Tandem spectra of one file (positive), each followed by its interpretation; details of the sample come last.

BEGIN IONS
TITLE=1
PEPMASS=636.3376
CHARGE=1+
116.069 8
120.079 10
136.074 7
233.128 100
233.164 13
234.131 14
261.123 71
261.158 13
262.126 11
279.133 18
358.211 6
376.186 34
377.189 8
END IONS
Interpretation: Ion C34H46N5O7+, likely [M+H]+ of C34H45N5O7; structure open. Observed at 4.3 min.
Chance of each structure for C34H45N5O7 [M+H]+: CCC(C)C(NC(=O)C(N)Cc1ccccc1)C(=O)N1CCCC1C(=O)NC(Cc1ccc(O)cc1)C(=O)N1CCCC1C(=O)O (in silico) 0.07 | CC(C)CC(NC(=O)C(N)Cc1ccccc1)C(=O)N1CCCC1C(=O)NC(Cc1ccc(O)cc1)C(=O)N1CCCC1C(=O)O (in silico) 0.05 | other 0.88
Fragment ions: 116.069: C5H10NO2+ | 120.079: C8H10N+ | 136.074: C8H10NO+ | 233.128: C13H17N2O2+ | 233.164: C14H21N2O+ | 261.123: C14H17N2O3+ | 261.158: C15H21N2O2+ | 279.133: C14H19N2O4+ | 358.211: C20H28N3O3+

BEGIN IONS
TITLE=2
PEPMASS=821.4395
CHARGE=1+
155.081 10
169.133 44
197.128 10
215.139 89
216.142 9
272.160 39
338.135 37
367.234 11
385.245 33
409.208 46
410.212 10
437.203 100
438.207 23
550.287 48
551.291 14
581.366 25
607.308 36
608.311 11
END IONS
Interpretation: Ion C38H61N8O12+, likely [M+H]+ of C38H60N8O12; structure open. Class: Polypeptides. Observed at 4.4 min.
Chance of each structure for C38H60N8O12 [M+H]+: CC(C)CC(NC(=O)C(NC(=O)C1CCCN1C(=O)C(CCC(=O)O)NC(=O)C1CCC(=O)N1)C(C)C)C(=O)NCC(=O)N1CCCC1C(=O)NC(C(=O)O)C(C)C (in silico) 0.20 | other 0.80
Fragment ions: 155.081: C7H11N2O2+ | 169.133: C9H17N2O+ | 197.128: C10H17N2O2+ | 215.139: C10H19N2O3+

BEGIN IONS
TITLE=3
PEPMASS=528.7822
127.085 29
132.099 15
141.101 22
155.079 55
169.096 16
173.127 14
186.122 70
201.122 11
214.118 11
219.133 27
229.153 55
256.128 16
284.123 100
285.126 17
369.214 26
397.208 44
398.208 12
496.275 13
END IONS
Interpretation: No confident match or formula. Observed at 4.5 min.

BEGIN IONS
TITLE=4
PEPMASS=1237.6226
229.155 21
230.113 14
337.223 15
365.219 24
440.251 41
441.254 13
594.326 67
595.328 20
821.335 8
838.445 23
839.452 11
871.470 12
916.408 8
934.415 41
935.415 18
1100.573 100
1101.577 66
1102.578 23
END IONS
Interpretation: No annotation. Observed at 4.7 min.

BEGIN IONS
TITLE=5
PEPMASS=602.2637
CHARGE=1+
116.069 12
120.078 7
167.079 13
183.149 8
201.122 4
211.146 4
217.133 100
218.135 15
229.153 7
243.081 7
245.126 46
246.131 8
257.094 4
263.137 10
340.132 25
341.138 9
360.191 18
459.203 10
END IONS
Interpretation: Ion C29H40N5O7S+, likely [M+H]+ of C29H39N5O7S; structure open. Observed at 4.9 min.
Chance of each structure for C29H39N5O7S [M+H]+: CSCCC(NC(=O)C1CCC(=O)N1)C(=O)N1CCCC1C(=O)NC(Cc1ccccc1)C(=O)N1CCCC1C(=O)O (in silico) 0.22 | other 0.78
Fragment ions: 116.069: C5H10NO2+ | 183.149: C10H19N2O+ | 201.122: C9H17N2O3+ | 211.146: C16H19+ | 217.133: C13H17N2O+ | 229.153: C11H21N2O3+ | 245.126: C14H17N2O2+ | 263.137: C14H19N2O3+

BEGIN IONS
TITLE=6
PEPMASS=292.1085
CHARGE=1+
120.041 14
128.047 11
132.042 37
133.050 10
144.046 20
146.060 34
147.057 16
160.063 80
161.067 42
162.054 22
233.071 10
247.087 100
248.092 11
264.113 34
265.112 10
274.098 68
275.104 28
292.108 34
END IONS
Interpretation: Ion C17H14N3O2+, likely [M+H]+ of C17H13N3O2; structure open. Observed at 4.9 min.
Fragment ions: 132.042: C8H6NO+ | 146.060: C9H8NO+ | 162.054: C9H8NO2+ | 233.071: C15H9N2O+ (loss of C2H5NO) | 247.087: C16H11N2O+ (loss of CH3NO) | 264.113: C16H14N3O+ (loss of CO) | 274.098: C17H12N3O+ (loss of H2O) | 292.108: precursor

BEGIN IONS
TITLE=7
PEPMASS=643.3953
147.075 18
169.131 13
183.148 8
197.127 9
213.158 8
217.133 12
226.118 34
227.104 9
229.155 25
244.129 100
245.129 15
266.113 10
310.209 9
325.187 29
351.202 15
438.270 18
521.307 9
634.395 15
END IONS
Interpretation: Unknown. Observed at 4.9 min.

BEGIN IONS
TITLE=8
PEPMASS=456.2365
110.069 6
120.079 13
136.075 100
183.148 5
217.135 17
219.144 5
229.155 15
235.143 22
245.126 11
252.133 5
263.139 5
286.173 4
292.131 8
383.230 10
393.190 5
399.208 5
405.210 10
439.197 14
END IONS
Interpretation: No annotation. Observed at 4.9 min.

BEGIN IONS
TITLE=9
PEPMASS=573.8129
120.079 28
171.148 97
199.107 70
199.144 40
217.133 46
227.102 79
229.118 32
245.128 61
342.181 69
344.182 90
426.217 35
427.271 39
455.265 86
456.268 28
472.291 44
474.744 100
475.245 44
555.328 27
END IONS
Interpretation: Unassigned. Observed at 5.0 min.

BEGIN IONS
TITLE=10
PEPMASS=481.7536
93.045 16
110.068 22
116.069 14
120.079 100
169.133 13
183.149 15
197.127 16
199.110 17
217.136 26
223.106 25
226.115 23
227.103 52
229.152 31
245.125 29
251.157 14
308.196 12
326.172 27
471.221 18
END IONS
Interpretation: No confident match or formula. Observed at 5.0 min.

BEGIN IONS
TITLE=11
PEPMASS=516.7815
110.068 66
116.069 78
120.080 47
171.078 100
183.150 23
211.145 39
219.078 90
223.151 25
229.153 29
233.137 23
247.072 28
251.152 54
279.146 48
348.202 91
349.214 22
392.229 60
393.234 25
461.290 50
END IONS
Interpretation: No confident match or formula. Observed at 5.1 min.

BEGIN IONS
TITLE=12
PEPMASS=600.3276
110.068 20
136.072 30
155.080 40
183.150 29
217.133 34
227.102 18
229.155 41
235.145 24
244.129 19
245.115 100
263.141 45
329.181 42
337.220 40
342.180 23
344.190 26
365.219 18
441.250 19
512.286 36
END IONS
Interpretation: No confident match or formula. Observed at 5.2 min.

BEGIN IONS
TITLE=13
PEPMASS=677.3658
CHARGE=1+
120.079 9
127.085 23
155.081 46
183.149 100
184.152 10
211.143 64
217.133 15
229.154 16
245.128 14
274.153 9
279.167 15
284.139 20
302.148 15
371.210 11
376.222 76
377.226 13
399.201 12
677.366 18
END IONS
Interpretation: Ion C36H49N6O7+, likely [M+H]+ of C36H48N6O7; structure open. Class: Polypeptides. Observed at 5.2 min.
Fragment ions: 120.079: C8H10N+ | 155.081: C7H11N2O2+ | 183.149: C10H19N2O+ | 211.143: C11H19N2O2+ | 217.133: C13H17N2O+ | 229.154: C11H21N2O3+ | 245.128: C14H17N2O2+ | 274.153: C15H20N3O2+ | 302.148: C16H20N3O3+ | 371.210: C25H27N2O+ | 677.366: precursor

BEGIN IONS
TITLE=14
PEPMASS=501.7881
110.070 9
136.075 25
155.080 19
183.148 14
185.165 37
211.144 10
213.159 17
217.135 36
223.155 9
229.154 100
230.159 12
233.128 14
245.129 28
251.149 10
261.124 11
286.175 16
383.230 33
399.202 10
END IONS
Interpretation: No confident match or formula. Observed at 5.3 min.

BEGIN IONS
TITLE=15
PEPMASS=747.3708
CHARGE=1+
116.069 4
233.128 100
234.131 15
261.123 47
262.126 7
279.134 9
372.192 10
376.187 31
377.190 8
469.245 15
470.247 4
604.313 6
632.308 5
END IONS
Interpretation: Ion C39H51N6O9+, likely [M+H]+ of C39H50N6O9; structure open. Class: Polypeptides. Observed at 5.3 min.
Fragment ions: 116.069: C5H10NO2+ | 233.128: C13H17N2O2+ | 261.123: C14H17N2O3+ | 632.308: C34H42N5O7+

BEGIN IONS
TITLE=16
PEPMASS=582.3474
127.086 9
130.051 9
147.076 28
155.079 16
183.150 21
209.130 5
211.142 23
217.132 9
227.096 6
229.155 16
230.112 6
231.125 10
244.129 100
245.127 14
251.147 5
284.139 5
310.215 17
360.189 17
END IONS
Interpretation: No annotation. Observed at 5.4 min.

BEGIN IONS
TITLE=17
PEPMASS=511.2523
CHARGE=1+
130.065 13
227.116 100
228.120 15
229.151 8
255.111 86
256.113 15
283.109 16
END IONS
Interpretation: Ion C27H35N4O6+, likely [M+H]+ of C27H34N4O6; structure open. Observed at 5.4 min.
Fragment ions: 130.065: C9H8N+ | 227.116: C14H15N2O+ | 255.111: C15H15N2O2+ | 283.109: C16H15N2O3+

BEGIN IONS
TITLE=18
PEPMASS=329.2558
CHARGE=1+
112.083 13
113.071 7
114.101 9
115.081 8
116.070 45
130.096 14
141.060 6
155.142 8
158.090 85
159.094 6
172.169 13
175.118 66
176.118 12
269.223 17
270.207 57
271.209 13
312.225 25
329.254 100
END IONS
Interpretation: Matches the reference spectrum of C10:0 N-Acyl Arginine. Formula C16H32N4O3, ion [M+H]+, structure CCCCCCCCCC(=O)NC(CCCN=C(N)N)C(=O)O. Observed at 5.5 min.
Fragment ions: 113.071: C5H9N2O+ | 114.101: C5H12N3+ | 116.070: C5H10NO2+ | 130.096: C5H12N3O+ | 155.142: C10H19O+ (*C(=O)CCCCCCCCC) | 158.090: C6H12N3O2+ (*C(CCCN=C(N)N)C(=O)O) | 172.169: C10H22NO+ (*NC(=O)CCCCCCCCC) | 175.118: C6H15N4O2+ (*NC(CCCN=C(N)N)C(=O)O) | 176.118: C10H14N3+ | 269.223: C15H29N2O2+ (loss of CH4N2O) | 270.207: C15H28NO3+ (*CCCC(NC(=O)CCCCCCCCC)C(=O)O) | 312.225: C16H30N3O3+ (loss of NH3) | 329.254: precursor

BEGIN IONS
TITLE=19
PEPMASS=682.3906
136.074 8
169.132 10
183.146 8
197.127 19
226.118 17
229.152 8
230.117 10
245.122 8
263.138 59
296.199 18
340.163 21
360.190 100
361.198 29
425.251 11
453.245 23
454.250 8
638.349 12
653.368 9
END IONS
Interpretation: Unknown. Observed at 5.5 min.

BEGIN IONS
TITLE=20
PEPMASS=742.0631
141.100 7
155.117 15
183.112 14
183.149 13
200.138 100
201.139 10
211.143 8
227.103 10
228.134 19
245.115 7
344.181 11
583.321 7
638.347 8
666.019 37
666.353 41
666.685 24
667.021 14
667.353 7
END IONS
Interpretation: Not annotated. Observed at 5.8 min.

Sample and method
Source: Staphylococcus aureus
Instrument: impact
Study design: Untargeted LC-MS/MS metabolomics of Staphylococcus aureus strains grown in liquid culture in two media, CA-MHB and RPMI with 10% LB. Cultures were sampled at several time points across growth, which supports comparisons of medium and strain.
This injection: strain: D592; time: 3.00 h; method: positive polarity, MS2; medium: CA-MHB
Study: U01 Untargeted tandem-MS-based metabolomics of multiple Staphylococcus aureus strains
